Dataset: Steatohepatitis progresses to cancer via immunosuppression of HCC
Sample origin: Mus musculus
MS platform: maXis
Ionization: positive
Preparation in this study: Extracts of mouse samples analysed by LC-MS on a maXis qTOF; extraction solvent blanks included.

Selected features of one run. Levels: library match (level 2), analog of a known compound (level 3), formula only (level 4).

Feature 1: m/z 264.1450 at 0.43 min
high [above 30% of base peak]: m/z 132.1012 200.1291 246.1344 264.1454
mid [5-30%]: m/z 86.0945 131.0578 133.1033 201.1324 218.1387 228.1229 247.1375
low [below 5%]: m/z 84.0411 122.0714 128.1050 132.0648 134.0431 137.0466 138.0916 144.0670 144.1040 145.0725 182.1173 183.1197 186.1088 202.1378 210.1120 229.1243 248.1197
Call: Likely formula C11H21NO6 ([M+H]+, ion C11H22NO6+). (p = 0.96).
Possible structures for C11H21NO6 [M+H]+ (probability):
0.19 CC(C)CC(NCC(=O)C(O)C(O)CO)C(=O)O
0.11 CC(C)CC(NCC1(O)OCC(O)C1O)C(=O)O (in silico)
0.04 CCC(C)C(NCC(=O)C(O)C(O)CO)C(=O)O
0.66 none of these
Assigned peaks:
m/z 264.1454 precursor
m/z 246.1344 C11H20NO5+ (loss of H2O)
m/z 228.1229 C11H18NO4+ (loss of 2 H2O)
m/z 218.1387 C10H20NO4+ (loss of CH2O2)
m/z 182.1173 C10H16NO2+ (loss of CH6O4)
m/z 132.1012 C6H14NO2+

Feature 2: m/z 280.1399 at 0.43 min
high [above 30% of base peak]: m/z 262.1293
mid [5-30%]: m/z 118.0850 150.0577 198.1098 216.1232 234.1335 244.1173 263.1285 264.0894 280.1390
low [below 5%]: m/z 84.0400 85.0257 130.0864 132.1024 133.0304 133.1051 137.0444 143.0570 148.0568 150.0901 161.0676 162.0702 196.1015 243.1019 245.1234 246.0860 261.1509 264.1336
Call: Likely formula C11H21NO7 ([M+H]+, ion C11H22NO7+). (p = 0.98).
Possible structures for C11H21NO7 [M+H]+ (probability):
0.23 N-(1-Deoxy-1-fructosyl)valine, CC(C)C(NCC1(O)OC(CO)C(O)C1O)C(=O)O
0.12 CC(C)C(NCC(=O)C(O)C(O)C(O)CO)C(=O)O
0.09 N-(1-deoxy-fructopyranos-1-yl)-valine betaine, CC(C)C(NCC1(O)OCC(O)C(O)C1O)C(=O)O
0.07 CC(C)C(NC(C=O)C(O)C(O)C(O)CO)C(=O)O
0.49 none of these
Assigned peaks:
m/z 280.1390 precursor
m/z 262.1293 C11H20NO6+ (loss of H2O)
m/z 244.1173 C11H18NO5+ (loss of 2 H2O)
m/z 234.1335 C10H20NO5+ (loss of CH2O2)
m/z 216.1232 C10H18NO4+ (loss of CH2O2 + H2O)
m/z 130.0864 C6H12NO2+

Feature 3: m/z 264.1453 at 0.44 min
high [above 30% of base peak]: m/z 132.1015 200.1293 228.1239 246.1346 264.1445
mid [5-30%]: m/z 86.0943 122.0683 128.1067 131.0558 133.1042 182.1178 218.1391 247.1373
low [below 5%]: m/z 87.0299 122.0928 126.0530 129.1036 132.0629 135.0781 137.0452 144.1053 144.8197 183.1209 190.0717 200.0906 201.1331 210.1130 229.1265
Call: Likely formula C11H21NO6 ([M+H]+, ion C11H22NO6+). (p = 0.96).
Possible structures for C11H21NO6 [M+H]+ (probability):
0.19 CC(C)CC(NCC(=O)C(O)C(O)CO)C(=O)O
0.11 CC(C)CC(NCC1(O)OCC(O)C1O)C(=O)O (in silico)
0.04 CCC(C)C(NCC(=O)C(O)C(O)CO)C(=O)O
0.66 none of these
Assigned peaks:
m/z 264.1445 precursor
m/z 246.1346 C11H20NO5+ (loss of H2O)
m/z 228.1239 C11H18NO4+ (loss of 2 H2O)
m/z 218.1391 C10H20NO4+ (loss of CH2O2)
m/z 182.1178 C10H16NO2+ (loss of CH6O4)
m/z 132.1015 C6H14NO2+
m/z 128.1067 C7H14NO+

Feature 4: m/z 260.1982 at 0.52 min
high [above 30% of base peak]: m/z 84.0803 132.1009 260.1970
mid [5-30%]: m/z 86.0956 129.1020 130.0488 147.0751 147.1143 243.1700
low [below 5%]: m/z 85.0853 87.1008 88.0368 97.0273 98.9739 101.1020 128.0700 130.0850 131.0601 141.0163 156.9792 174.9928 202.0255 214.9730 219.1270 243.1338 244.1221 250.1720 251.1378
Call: Tentative: Lysyl-Isoleucine (C12H25N3O3, [M+H]+), CCC(C)C(NC(=O)C(N)CCCCN)C(=O)O, or a close isomer.
Assigned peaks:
m/z 260.1970 precursor
m/z 243.1700 C12H23N2O3+ (loss of NH3)
m/z 132.1009 C6H14NO2+
m/z 130.0488 C5H8NO3+
m/z 129.1020 C6H13N2O+
m/z 128.0700 C6H10NO2+
m/z 86.0956 C5H12N+
m/z 84.0803 C5H10N+

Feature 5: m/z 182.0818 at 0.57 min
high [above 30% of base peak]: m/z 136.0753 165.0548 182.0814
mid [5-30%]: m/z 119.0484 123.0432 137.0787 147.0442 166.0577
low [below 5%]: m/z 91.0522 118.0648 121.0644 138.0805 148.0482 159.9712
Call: [M+H]+, C9H11NO3, NC(Cc1ccc(O)cc1)C(=O)O, Tyrosine [level 2].
Assigned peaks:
m/z 182.0814 precursor
m/z 165.0548 C9H9O3+ (loss of NH3)
m/z 147.0442 C9H7O2+ (loss of H2O + NH3)
m/z 136.0753 C8H10NO+ (loss of CH2O2)
m/z 123.0432 C7H7O2+ (loss of C2H5NO)
m/z 119.0484 C8H7O+ (loss of CH5NO2)

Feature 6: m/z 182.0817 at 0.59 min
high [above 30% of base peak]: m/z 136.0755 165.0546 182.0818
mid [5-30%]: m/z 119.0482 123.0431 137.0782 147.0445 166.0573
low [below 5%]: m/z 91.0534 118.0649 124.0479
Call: [M+H]+, C9H11NO3, NC(Cc1ccc(O)cc1)C(=O)O, Tyrosine [level 2].
Assigned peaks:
m/z 182.0818 precursor
m/z 165.0546 C9H9O3+ (loss of NH3)
m/z 147.0445 C9H7O2+ (loss of H2O + NH3)
m/z 136.0755 C8H10NO+ (loss of CH2O2)
m/z 123.0431 C7H7O2+ (loss of C2H5NO)
m/z 119.0482 C8H7O+ (loss of CH5NO2)
m/z 91.0534 C7H7+ (loss of C2H5NO3)

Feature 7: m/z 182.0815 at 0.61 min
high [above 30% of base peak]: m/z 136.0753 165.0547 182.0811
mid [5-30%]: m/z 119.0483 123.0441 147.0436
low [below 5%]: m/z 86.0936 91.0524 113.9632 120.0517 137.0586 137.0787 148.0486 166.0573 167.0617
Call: Neutral formula C9H11NO3 ([M+H]+); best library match Tyrosine, SMILES NC(Cc1ccc(O)cc1)C(=O)O.
Assigned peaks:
m/z 182.0811 precursor
m/z 165.0547 C9H9O3+ (loss of NH3)
m/z 147.0436 C9H7O2+ (loss of H2O + NH3)
m/z 136.0753 C8H10NO+ (loss of CH2O2)
m/z 123.0441 C7H7O2+ (loss of C2H5NO)
m/z 119.0483 C8H7O+ (loss of CH5NO2)

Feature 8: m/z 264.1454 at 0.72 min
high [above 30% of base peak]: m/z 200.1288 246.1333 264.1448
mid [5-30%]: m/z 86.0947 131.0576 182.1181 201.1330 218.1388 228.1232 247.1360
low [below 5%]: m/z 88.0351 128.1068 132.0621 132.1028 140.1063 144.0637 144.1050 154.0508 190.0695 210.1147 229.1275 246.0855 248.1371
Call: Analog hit: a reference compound | CC(C)CC(NC(C=O)C(O)C(O)C(O)CO)C(=O)O | [M+H]+ | delta -30.0106 | -CH2O. So [M+H]+ of C11H21NO6. The formula is firmer than the structure.
Assigned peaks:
m/z 264.1448 precursor
m/z 246.1333 C11H20NO5+ (loss of H2O)
m/z 228.1232 C11H18NO4+ (loss of 2 H2O)
m/z 218.1388 C10H20NO4+ (loss of CH2O2)
m/z 200.1288 C10H18NO3+ (loss of CH2O2 + H2O)
m/z 182.1181 C10H16NO2+ (loss of CH6O4)
m/z 140.1063 C8H14NO+
m/z 128.1068 C7H14NO+

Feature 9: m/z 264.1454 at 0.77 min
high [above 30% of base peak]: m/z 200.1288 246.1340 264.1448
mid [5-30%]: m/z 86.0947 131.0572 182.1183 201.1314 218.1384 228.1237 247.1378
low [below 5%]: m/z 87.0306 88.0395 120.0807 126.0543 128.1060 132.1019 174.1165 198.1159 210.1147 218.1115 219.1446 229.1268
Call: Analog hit: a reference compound | CC(C)CC(NC(C=O)C(O)C(O)C(O)CO)C(=O)O | [M+H]+ | delta -30.0106 | -CH2O. That gives C11H21NO6 ([M+H]+). Treat the relationship as a lead only.
Assigned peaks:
m/z 264.1448 precursor
m/z 246.1340 C11H20NO5+ (loss of H2O)
m/z 228.1237 C11H18NO4+ (loss of 2 H2O)
m/z 218.1384 C10H20NO4+ (loss of CH2O2)
m/z 200.1288 C10H18NO3+ (loss of CH2O2 + H2O)
m/z 132.1019 C6H14NO2+
m/z 128.1060 C7H14NO+
m/z 126.0543 C6H8NO2+
m/z 88.0395 C3H6NO2+

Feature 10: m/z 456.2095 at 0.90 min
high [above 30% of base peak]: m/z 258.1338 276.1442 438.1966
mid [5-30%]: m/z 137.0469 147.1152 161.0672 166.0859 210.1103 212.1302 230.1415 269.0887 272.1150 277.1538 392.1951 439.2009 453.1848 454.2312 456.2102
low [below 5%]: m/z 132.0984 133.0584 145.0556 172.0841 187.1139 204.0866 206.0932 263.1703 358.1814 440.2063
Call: Likely formula C18H33NO12 ([M+H]+, ion C18H34NO12+). (p = 0.92).
Possible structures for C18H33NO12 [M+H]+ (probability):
0.30 CC(C)CC(NCC1(O)OCC(O)C(OC2OC(CO)C(O)C(O)C2O)C1O)C(=O)O
0.20 CC(C)CC(NCC1(O)OC(CO)C(OC2OC(CO)C(O)C(O)C2O)C1O)C(=O)O
0.50 none of these
Assigned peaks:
m/z 456.2102 precursor
m/z 438.1966 C18H32NO11+ (loss of H2O)
m/z 276.1442 C12H22NO6+
m/z 258.1338 C12H20NO5+
m/z 204.0866 C8H14NO5+
m/z 166.0859 C9H12NO2+

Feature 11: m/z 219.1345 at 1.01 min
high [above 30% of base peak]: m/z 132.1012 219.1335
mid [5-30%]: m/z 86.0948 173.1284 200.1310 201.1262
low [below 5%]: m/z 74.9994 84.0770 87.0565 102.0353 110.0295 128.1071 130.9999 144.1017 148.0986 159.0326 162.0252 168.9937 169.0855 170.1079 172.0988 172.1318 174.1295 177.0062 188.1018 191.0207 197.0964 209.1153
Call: Likely formula C9H18N2O4 ([M+H]+, ion C9H19N2O4+). (p = 0.98).
Possible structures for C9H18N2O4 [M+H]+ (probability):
0.19 Serylleucine, CC(C)CC(NC(=O)C(N)CO)C(=O)O
0.07 CC(C)CC(NC(=O)C(O)CN)C(=O)O
0.74 none of these
Assigned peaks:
m/z 219.1335 precursor
m/z 173.1284 C8H17N2O2+ (loss of CH2O2)
m/z 144.1017 C7H14NO2+ (loss of C2H5NO2)
m/z 132.1012 C6H14NO2+ (loss of C3H5NO2)
m/z 128.1071 C7H14NO+ (loss of C2H5NO3)

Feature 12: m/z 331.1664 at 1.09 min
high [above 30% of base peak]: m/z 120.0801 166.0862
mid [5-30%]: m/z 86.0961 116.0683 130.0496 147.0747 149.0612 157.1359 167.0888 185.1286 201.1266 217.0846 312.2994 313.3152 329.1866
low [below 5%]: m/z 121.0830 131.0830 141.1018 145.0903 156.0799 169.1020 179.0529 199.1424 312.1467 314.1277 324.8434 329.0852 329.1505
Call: Composition C18H23N2O4+; not identified further. (p = 1.00).
Assigned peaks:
m/z 217.0846 C13H13O3+
m/z 201.1266 C14H17O+
m/z 185.1286 C9H17N2O2+
m/z 166.0862 C9H12NO2+
m/z 141.1018 C7H13N2O+
m/z 130.0496 C5H8NO3+
m/z 120.0801 C8H10N+
m/z 86.0961 C5H12N+

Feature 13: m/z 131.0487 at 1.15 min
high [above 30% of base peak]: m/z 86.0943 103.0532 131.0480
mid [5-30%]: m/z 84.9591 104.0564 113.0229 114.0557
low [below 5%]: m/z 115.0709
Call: Composition C9H7O+; not identified further. (p = 1.00).
Possible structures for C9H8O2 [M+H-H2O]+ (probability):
0.30 Cinnamic acid, O=C(O)C=Cc1ccccc1
0.70 none of these
Assigned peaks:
m/z 131.0480 precursor
m/z 103.0532 C8H7+ (loss of CO)

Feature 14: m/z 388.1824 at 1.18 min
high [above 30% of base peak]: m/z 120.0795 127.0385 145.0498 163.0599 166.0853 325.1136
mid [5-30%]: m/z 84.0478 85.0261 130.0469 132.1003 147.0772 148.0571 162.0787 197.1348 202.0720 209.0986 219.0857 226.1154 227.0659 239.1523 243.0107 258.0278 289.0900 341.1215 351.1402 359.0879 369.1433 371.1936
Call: Composition C14H30NO11+; not identified further. (p = 0.98).
Assigned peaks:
m/z 325.1136 C12H21O10+ (loss of C2H9NO)
m/z 289.0900 C12H17O8+ (loss of C2H13NO3)
m/z 239.1523 C13H21NO3+•
m/z 166.0853 C9H12NO2+
m/z 163.0599 C6H11O5+
m/z 145.0498 C6H9O4+
m/z 127.0385 C6H7O3+

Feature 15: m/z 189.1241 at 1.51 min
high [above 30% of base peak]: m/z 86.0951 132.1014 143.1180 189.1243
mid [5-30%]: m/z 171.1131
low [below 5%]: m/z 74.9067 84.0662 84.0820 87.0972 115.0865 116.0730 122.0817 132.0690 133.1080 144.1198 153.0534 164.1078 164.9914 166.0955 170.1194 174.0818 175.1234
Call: Composition C8H17N2O3+; not identified further. (p = 1.00).
Assigned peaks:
m/z 189.1243 precursor
m/z 171.1131 C8H15N2O2+ (loss of H2O)
m/z 143.1180 C7H15N2O+ (loss of CH2O2)
m/z 132.1014 C6H14NO2+ (loss of C2H3NO)

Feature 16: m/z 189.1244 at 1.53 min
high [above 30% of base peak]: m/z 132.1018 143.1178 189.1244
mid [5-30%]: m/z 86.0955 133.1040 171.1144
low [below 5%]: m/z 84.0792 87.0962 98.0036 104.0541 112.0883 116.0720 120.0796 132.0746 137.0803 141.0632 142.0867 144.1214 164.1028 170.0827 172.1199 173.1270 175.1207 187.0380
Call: Composition C8H17N2O3+; not identified further. Class: Carboxylic acids and derivatives. (p = 1.00).
Assigned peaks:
m/z 189.1244 precursor
m/z 143.1178 C7H15N2O+ (loss of CH2O2)
m/z 132.1018 C6H14NO2+ (loss of C2H3NO)
m/z 86.0955 C5H12N+

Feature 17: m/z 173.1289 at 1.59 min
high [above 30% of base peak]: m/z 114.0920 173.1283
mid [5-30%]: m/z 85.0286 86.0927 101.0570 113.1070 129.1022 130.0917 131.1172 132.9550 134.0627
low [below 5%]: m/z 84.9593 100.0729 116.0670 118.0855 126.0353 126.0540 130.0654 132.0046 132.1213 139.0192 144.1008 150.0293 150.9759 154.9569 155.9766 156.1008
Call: Likely formula C8H16N2O2 ([M+H]+, ion C8H17N2O2+). (p = 0.91).
Assigned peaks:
m/z 173.1283 precursor
m/z 156.1008 C8H14NO2+ (loss of NH3)
m/z 144.1008 C7H14NO2+ (loss of CH3N)
m/z 131.1172 C6H15N2O+ (loss of C2H2O)
m/z 129.1022 C6H13N2O+ (loss of C2H4O)
m/z 118.0855 C5H12NO2+ (loss of C3H5N)
m/z 114.0920 C6H12NO+ (loss of C2H5NO)
m/z 113.1070 C6H13N2+ (loss of C2H4O2)
m/z 85.0286 C4H5O2+ (loss of C4H12N2)

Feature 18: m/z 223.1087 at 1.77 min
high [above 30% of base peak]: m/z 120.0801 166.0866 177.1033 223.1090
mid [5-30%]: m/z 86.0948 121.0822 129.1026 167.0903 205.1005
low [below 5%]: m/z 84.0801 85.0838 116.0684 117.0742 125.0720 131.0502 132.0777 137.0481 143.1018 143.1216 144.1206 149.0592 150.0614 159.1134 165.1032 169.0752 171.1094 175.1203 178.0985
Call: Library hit: Glycyl-L-phenylalanine; C11H14N2O3; [M+H]+; NCC(=O)NC(Cc1ccccc1)C(=O)O.
Assigned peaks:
m/z 223.1090 precursor
m/z 166.0866 C9H12NO2+ (piece *NC(Cc1ccccc1)C(=O)O)
m/z 149.0592 C9H9O2+ (piece *C(Cc1ccccc1)C(=O)O)
m/z 120.0801 C8H10N+ phenylalanine immonium

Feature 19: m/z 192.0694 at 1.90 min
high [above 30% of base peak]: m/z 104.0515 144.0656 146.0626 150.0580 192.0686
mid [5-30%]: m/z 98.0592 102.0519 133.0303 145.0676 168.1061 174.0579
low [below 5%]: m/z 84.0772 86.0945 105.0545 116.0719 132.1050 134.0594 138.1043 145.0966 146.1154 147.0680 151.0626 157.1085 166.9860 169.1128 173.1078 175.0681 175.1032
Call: [M+H]+, C7H13NO3S, CSCCC(N=C(C)O)C(=O)O, N-acetyl-dl-methionine [level 2].
Assigned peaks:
m/z 192.0686 precursor
m/z 174.0579 C7H12NO2S+ (loss of H2O)
m/z 150.0580 C5H12NO2S+ (loss of C2H2O)
m/z 146.0626 C6H12NOS+ (loss of CH2O2)
m/z 144.0656 C6H10NO3+ (loss of CH4S)
m/z 98.0592 C5H8NO+ (loss of C2H6O2S)

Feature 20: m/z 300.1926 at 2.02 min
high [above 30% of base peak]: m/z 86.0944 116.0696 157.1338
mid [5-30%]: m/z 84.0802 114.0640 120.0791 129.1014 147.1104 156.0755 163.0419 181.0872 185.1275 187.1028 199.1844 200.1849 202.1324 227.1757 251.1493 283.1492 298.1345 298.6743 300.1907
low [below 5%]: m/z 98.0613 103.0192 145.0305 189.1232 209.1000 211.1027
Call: Likely formula C14H25N3O4 ([M+H]+, ion C14H26N3O4+). (p = 0.92).
Possible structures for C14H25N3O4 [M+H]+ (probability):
0.15 Leu-Ala-Pro, CC(C)CC(N)C(=O)NC(C)C(=O)N1CCCC1C(=O)O
0.14 Ile-Ala-Pro, CCC(C)C(N)C(=O)NC(C)C(=O)N1CCCC1C(=O)O
0.11 Ala-Leu-Pro, CC(C)CC(NC(=O)C(C)N)C(=O)N1CCCC1C(=O)O
0.10 Ala-Ile-Pro, CCC(C)C(NC(=O)C(C)N)C(=O)N1CCCC1C(=O)O
0.50 none of these
Assigned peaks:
m/z 300.1907 precursor
m/z 227.1757 C12H23N2O2+ (loss of C2H3NO2)
m/z 189.1232 C8H17N2O3+
m/z 185.1275 C9H17N2O2+
m/z 157.1338 C8H17N2O+
m/z 156.0755 C6H10N3O2+
m/z 129.1014 C6H13N2O+
m/z 116.0696 C5H10NO2+
m/z 84.0802 C5H10N+

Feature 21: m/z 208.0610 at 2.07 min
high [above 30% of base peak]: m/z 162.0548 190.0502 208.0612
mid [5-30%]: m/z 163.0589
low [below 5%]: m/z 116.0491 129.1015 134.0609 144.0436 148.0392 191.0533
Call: Likely formula C10H9NO4 ([M+H]+, ion C10H10NO4+). (p = 0.98).
Possible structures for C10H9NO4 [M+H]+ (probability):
0.08 2-(6-hydroxy-2-oxo-1,3-dihydroindol-3-yl)acetic acid, O=C(O)CC1C(=O)Nc2cc(O)ccc21
0.07 2-(7-hydroxy-2-oxo-1,3-dihydroindol-3-yl)acetic acid, O=C(O)CC1C(=O)Nc2c(O)cccc21
0.05 2-(5-hydroxy-2-oxo-1,3-dihydroindol-3-yl)acetic acid, O=C(O)CC1C(=O)Nc2ccc(O)cc21 (in silico)
0.80 none of these
Assigned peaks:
m/z 208.0612 precursor
m/z 190.0502 C10H8NO3+ (loss of H2O)
m/z 162.0548 C9H8NO2+ (loss of CH2O2)
m/z 144.0436 C9H6NO+ (loss of CH2O2 + H2O)

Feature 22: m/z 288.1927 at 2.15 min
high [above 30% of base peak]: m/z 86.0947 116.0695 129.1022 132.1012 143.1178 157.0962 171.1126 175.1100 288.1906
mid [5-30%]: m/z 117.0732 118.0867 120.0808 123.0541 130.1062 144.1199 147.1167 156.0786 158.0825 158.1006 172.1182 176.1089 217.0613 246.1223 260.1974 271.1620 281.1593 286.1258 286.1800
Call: Likely formula C13H25N3O4 ([M+H]+, ion C13H26N3O4+). (p = 0.96).
Possible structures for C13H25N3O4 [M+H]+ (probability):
0.16 Gly-Val-Leu, CC(C)CC(NC(=O)C(NC(=O)CN)C(C)C)C(=O)O
0.11 Gly-Leu-Val, CC(C)CC(NC(=O)CN)C(=O)NC(C(=O)O)C(C)C
0.09 Gly-Val-Ile, CCC(C)C(NC(=O)C(NC(=O)CN)C(C)C)C(=O)O
0.07 Gly-Ile-Val, CCC(C)C(NC(=O)CN)C(=O)NC(C(=O)O)C(C)C
0.57 none of these
Assigned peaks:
m/z 288.1906 precursor
m/z 260.1974 C12H26N3O3+ (loss of CO)
m/z 175.1100 C10H13N3+•
m/z 171.1126 C8H15N2O2+
m/z 157.0962 C7H13N2O2+
m/z 147.1167 C11H15+
m/z 143.1178 C7H15N2O+
m/z 132.1012 C6H14NO2+
m/z 129.1022 C6H13N2O+
m/z 123.0541 C6H7N2O+
m/z 120.0808 C8H10N+
m/z 118.0867 C5H12NO2+
m/z 116.0695 C5H10NO2+
